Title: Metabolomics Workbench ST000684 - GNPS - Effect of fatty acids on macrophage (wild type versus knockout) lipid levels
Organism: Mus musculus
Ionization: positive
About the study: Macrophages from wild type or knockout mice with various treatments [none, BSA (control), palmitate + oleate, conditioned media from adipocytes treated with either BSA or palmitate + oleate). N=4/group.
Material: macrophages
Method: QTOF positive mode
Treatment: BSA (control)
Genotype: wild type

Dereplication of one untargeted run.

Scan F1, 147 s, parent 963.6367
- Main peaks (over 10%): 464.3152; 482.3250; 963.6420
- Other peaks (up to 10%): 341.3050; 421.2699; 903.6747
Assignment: Composition C46H97N2O14P2+; not identified further. Class: Glycerophospholipids.

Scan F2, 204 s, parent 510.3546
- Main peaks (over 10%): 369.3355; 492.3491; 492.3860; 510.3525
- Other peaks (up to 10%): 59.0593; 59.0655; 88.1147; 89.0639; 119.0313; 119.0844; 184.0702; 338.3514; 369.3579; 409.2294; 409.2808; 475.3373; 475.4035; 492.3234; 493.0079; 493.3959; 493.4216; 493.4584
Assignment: [M+H]+ of LPE 20:0, C25H52NO7P (rule-based lipid annotation). Branching and the place of the chain on the backbone are not determined.

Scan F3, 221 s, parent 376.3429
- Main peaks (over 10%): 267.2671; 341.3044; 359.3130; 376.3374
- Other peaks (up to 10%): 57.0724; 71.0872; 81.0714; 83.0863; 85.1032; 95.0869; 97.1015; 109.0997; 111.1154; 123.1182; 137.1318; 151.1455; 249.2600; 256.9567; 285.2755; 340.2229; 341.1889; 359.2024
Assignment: Composition C21H46NO4+; not identified further. Another ion of the same compound would help confirm this.

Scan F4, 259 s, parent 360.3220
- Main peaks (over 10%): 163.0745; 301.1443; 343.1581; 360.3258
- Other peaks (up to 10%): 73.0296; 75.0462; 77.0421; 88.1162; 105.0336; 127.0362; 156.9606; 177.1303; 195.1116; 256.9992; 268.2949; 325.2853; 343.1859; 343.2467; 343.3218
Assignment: No confident match or formula.

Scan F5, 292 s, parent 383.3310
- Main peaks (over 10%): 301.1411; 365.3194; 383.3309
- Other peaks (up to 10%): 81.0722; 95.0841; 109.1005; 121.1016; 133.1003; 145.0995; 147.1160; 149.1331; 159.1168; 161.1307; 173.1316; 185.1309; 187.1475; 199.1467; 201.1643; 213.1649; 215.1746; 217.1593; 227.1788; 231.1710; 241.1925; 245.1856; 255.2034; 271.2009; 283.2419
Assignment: Composition C27H43O+; not identified further. Class: Steroids and steroid derivatives.
Possible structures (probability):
  7-dehydrodesmosterol, CC(C)=CCCC(C)C1CCC2C3=CC=C4CC(O)CCC4(C)C3CCC21C as [M+H]+: 0.27
  24-oxocholesterol (LMST01010133), CC(C)C(=O)CCC(C)C1CCC2C3CC=C4CC(O)CCC4(C)C3CCC12C as [M+H-H2O]+: 0.07
  26,27-dehydrozymosterol, CC(CCC=C1CC1)C1CCC2C3=C(CCC21C)C1(C)CCC(O)CC1CC3 as [M+H]+: 0.07
  CC=C(C)CCC(C)C1CCC2C3=CC=C4CC(O)CCC4(C)C3CCC21C as [M+H]+: 0.06
  something else: 0.53

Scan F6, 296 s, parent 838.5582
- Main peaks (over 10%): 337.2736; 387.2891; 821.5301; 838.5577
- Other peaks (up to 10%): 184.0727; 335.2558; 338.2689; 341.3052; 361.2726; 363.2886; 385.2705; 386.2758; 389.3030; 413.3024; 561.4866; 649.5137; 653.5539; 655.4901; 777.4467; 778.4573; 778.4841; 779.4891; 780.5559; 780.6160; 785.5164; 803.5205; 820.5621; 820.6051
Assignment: Composition C46H81NO10P+; not identified further. Class: Glycerophospholipids.

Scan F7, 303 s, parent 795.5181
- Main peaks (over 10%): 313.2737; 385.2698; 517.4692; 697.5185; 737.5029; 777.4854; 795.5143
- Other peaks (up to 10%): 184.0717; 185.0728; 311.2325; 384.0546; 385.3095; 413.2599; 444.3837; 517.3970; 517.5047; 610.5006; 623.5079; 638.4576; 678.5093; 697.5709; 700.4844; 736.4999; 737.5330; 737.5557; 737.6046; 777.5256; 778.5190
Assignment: Ion formula probably C44H76O10P+.

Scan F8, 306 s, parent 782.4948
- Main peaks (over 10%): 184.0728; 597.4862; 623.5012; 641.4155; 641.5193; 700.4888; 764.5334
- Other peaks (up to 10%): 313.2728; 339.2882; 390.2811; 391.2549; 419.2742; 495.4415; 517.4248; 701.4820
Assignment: Lipid: PS 36:5 (C42H72NO10P, [M+H]+).

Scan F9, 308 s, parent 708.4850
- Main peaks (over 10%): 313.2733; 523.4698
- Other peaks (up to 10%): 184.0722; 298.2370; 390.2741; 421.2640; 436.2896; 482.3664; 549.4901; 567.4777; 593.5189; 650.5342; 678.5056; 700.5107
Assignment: Fragments are those of a phosphatidylserine. Mass fits PS 30:0, C36H70NO10P, as [M+H]+. Sum composition; the individual chains are not resolved.

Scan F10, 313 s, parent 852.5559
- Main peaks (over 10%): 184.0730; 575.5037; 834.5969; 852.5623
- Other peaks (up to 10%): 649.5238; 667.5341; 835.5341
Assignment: Composition C43H83NO13P+; not identified further. Class: Glycerophospholipids.

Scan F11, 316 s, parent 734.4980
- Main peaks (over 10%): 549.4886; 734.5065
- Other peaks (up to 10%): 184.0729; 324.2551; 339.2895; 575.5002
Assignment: Fragments are those of a phosphatidylserine. Mass fits PS 32:1, C38H72NO10P, as [M+H]+.

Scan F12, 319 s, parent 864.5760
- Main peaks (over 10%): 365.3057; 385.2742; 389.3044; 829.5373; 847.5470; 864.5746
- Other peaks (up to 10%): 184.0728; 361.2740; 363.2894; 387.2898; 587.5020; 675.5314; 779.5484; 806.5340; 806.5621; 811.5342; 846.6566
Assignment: Ion formula probably C48H83NO10P+.
